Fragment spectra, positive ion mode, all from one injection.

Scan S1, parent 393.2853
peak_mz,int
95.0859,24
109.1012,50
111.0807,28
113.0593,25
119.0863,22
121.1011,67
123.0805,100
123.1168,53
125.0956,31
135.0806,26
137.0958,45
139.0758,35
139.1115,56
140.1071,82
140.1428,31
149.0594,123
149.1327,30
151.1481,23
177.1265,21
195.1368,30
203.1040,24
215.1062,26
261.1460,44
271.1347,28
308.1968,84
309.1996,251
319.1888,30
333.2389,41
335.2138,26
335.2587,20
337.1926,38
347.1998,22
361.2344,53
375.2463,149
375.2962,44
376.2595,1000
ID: Formula C21H36N4O3 ([M+H]+), rings plus double bonds: 6. No structure assigned. tR 10.0 min.
Annotated peaks: 109.1012 C8H13+; 121.1011 C9H13+; 123.0805 C8H11O+; 123.1168 C9H15+; 137.0958 C9H13O+; 139.1115 C9H15O+; 140.1071 C8H14NO+; 149.0594 C9H9O2+; 308.1968 C16H26N3O3+ loss of C5H11N; 376.2595 C21H34N3O3+ loss of NH3

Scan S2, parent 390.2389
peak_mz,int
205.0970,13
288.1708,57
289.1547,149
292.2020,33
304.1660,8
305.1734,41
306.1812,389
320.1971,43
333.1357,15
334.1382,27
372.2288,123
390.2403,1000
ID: Likely formula C21H31N3O4 ([M+H]+, ion C21H32N3O4+). (p = 0.93). tR 10.2 min.
Annotated peaks: 288.1708 C16H22N3O2+ loss of C5H10O2; 289.1547 C16H21N2O3+ loss of C5H11NO; 292.2020 C16H26N3O2+ loss of C5H6O2; 305.1734 C18H25O4+ loss of C3H7N3; 306.1812 C16H24N3O3+ loss of C5H8O; 320.1971 C17H26N3O3+ loss of C4H6O; 372.2288 C21H30N3O3+ loss of H2O; 390.2403 precursor

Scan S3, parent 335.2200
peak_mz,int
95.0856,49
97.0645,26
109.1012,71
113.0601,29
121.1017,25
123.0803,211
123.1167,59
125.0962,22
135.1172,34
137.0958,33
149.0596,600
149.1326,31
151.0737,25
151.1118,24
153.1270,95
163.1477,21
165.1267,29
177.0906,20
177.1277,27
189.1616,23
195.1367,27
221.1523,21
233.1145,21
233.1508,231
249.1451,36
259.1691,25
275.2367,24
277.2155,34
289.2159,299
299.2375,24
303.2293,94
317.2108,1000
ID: Likely formula C20H30O4 ([M+H]+, ion C20H31O4+). (p = 0.72). tR 11.7 min.
Annotated peaks: 95.0856 C7H11+; 109.1012 C8H13+; 123.0803 C8H11O+; 123.1167 C9H15+; 149.0596 C9H9O2+ loss of C11H22O2; 153.1270 C10H17O+ loss of C10H14O3; 289.2159 C19H29O2+ loss of CH2O2; 317.2108 C20H29O3+ loss of H2O

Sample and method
Sample origin: Homo sapiens
Acquired on: LTQ Orbitrap Velos
Sample metadata: treatment: icMERS-CoV infection; time: 24 h; material: primary human airway epithelial cells; method: lipidomics LC-MS/MS positive mode, HSS T3 column, LTQ Orbitrap Velos
Data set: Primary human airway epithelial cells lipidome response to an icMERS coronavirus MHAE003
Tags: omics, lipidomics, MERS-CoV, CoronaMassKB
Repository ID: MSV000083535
